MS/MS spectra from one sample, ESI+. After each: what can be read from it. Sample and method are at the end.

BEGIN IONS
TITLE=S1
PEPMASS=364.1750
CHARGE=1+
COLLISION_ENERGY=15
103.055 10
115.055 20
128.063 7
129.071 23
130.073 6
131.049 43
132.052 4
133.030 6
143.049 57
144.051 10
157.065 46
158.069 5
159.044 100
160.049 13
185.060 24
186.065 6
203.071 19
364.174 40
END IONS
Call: Main product ions: 159.044 C10H7O2+, 157.065 C11H9O+, 143.049 C10H7O+. The ion is C19H26NO6+. Observed at 2.8 min.

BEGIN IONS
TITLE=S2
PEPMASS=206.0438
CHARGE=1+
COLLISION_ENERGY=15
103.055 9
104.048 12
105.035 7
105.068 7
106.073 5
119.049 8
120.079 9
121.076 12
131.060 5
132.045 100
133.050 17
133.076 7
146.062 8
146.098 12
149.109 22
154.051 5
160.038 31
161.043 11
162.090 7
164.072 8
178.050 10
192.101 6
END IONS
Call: Fragment formulas: 178.050 C9H8NO3+, 132.045 C8H6NO+, 104.048 C7H6N+. The ion is C10H8NO4+. Observed at 2.0 min.

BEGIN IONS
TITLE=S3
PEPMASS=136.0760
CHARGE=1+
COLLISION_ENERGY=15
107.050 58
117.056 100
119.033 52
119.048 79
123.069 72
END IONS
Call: The ion is C8H10NO+. Observed at 1.2 min.

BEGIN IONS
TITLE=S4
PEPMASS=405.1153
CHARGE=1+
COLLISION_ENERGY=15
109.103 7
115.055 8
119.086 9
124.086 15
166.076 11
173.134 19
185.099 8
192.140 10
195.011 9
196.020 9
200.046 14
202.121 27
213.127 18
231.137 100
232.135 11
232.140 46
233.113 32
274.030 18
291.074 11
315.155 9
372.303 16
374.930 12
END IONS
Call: The ion is C18H22NaO9+. Another ion of the same compound would help confirm this. Observed at 5.4 min.

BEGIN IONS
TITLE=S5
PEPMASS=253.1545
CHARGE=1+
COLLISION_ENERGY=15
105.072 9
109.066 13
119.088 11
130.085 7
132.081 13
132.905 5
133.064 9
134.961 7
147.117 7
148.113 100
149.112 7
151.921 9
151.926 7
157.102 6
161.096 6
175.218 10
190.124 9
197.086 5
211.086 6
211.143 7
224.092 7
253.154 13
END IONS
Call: The ion is C13H21N2O3+. Another ion of the same compound would help confirm this. Observed at 4.7 min.

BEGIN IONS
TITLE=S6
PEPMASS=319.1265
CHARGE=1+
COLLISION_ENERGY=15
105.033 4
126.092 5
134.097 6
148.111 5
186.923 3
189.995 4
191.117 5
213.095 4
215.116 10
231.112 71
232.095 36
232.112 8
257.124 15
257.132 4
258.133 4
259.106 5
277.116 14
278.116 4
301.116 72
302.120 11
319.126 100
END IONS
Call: Assigned ions: 301.116 C14H18N2NaO4+, 215.116 C11H16N2NaO+, 134.097 C9H12N+. C14H20N2NaO5+; most likely C14H20N2O5 as [M+Na]+. No structure assigned. Observed at 2.4 min.
Candidates for C14H20N2O5 [M+Na]+, with the chance of each: CC(=O)NC(CCCCn1c(C=O)ccc1CO)C(=O)O (in silico) 20%; CC=CC1CC(C(=O)O)N2C(=O)CC(O)C(NC(C)=O)C12 7%; other 73%

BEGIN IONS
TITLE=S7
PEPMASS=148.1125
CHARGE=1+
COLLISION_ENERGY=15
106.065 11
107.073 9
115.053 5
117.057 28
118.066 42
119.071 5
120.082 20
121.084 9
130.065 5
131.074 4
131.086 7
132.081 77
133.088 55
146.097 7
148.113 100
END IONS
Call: Fragment formulas: 132.081 C9H10N+, 118.066 C8H8N+, 106.065 C7H8N+. C10H14N+; most likely C10H13N as [M+H]+. No structure assigned. Observed at 2.0 min.
Candidates for C10H13N [M+H]+, with the chance of each: Actinidine, Cc1cncc2c1CCC2C 11%; other 89%

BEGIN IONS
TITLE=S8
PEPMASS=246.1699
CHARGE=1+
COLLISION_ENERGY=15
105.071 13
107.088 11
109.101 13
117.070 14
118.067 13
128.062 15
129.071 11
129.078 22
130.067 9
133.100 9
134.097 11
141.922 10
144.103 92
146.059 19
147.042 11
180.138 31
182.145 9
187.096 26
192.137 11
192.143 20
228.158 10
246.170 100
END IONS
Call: Best ion formula, uncertain: C12H24NO4+. Observed at 2.2 min.

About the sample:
MS platform: Waters SYNAPT G2-S
